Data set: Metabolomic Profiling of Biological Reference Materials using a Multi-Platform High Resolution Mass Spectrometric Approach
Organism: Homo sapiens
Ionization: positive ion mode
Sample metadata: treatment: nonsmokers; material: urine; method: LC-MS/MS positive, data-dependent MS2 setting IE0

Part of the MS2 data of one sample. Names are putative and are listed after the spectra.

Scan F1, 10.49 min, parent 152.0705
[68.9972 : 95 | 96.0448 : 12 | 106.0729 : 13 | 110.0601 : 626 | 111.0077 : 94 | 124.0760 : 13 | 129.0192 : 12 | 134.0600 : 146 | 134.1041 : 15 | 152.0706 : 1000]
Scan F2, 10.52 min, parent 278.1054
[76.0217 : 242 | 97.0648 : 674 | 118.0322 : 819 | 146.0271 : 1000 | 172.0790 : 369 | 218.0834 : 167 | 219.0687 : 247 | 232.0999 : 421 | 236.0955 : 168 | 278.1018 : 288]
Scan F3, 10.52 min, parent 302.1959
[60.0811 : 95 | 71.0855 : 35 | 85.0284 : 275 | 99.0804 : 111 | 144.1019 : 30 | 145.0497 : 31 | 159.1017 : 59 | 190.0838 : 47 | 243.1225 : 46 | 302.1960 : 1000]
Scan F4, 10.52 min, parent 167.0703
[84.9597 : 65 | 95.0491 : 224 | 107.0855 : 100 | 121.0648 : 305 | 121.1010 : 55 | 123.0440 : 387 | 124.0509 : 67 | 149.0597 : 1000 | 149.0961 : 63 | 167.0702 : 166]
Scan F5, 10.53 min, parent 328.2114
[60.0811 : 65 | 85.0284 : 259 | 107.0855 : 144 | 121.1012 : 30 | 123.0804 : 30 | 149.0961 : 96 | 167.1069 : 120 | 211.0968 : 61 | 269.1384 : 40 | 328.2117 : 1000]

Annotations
F1 (152.0705): Composition C8H10NO2+; not identified further. Confidence 1.00.
Annotated peaks: 68.9972 = C3HO2+ loss of C5H9N; 110.0601 = C6H8NO+ loss of C2H2O; 134.0600 = C8H8NO+ loss of H2O; 152.0706 = C8H10NO2+ precursor
F2 (278.1054): Ion C11H20NO5S+, likely [M+H]+ of C11H19NO5S; structure open. Class: Carboxylic acids and derivatives. Confidence 0.99.
Possible structures for C11H19NO5S [M+H]+ (probability): 6-(2-acetamido-2-carboxyethyl)sulfanylhexanoic acid, CC(=O)NC(CSCCCCCC(=O)O)C(=O)O, p=12%; CCCC(CC(=O)O)SCC(NC(C)=O)C(=O)O (in silico), p=12%; none of these, p=76%
Annotated peaks: 76.0217 = C2H6NS+; 97.0648 = C6H9O+; 118.0322 = C4H8NOS+; 146.0271 = C5H8NO2S+; 172.0790 = C8H14NOS+; 219.0687 = C9H15O4S+ loss of C2H5NO; 232.0999 = C10H18NO3S+ loss of CH2O2; 236.0955 = C9H18NO4S+ loss of C2H2O
F3 (302.1959): Level 3: CAR 8:1;O | C15H27NO5 | [M+H]+.
Annotated peaks: 60.0811 = C3H10N+; 71.0855 = C5H11+; 85.0284 = C4H5O2+; 99.0804 = C6H11O+; 144.1019 = C7H14NO2+; 145.0497 = C6H9O4+; 159.1017 = C8H15O3+; 243.1225 = C12H19O5+ loss of C3H9N; 302.1960 = C15H28NO5+ precursor
F4 (167.0703): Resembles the [M+H]+ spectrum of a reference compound (O=C1CCc2ccc(O)cc2O1, m/z 165.0546); the precursor differs by +H2. So [M+H]+ of C9H10O3. The link is tentative.
Annotated peaks: 95.0491 = C6H7O+ loss of C3H4O2; 121.0648 = C8H9O+ loss of CH2O2; 123.0440 = C7H7O2+ loss of C2H4O; 149.0597 = C9H9O2+ loss of H2O; 167.0702 = C9H11O3+ precursor
F5 (328.2114): acylcarnitine; CAR 10:2;O; C17H29NO5; [M+H]+.
Annotated peaks: 60.0811 = C3H10N+; 85.0284 = C4H5O2+; 107.0855 = C8H11+; 121.1012 = C9H13+; 123.0804 = C8H11O+; 149.0961 = C10H13O+; 167.1069 = C10H15O2+; 211.0968 = C11H15O4+; 269.1384 = C14H21O5+ loss of C3H9N; 328.2117 = C17H30NO5+ precursor
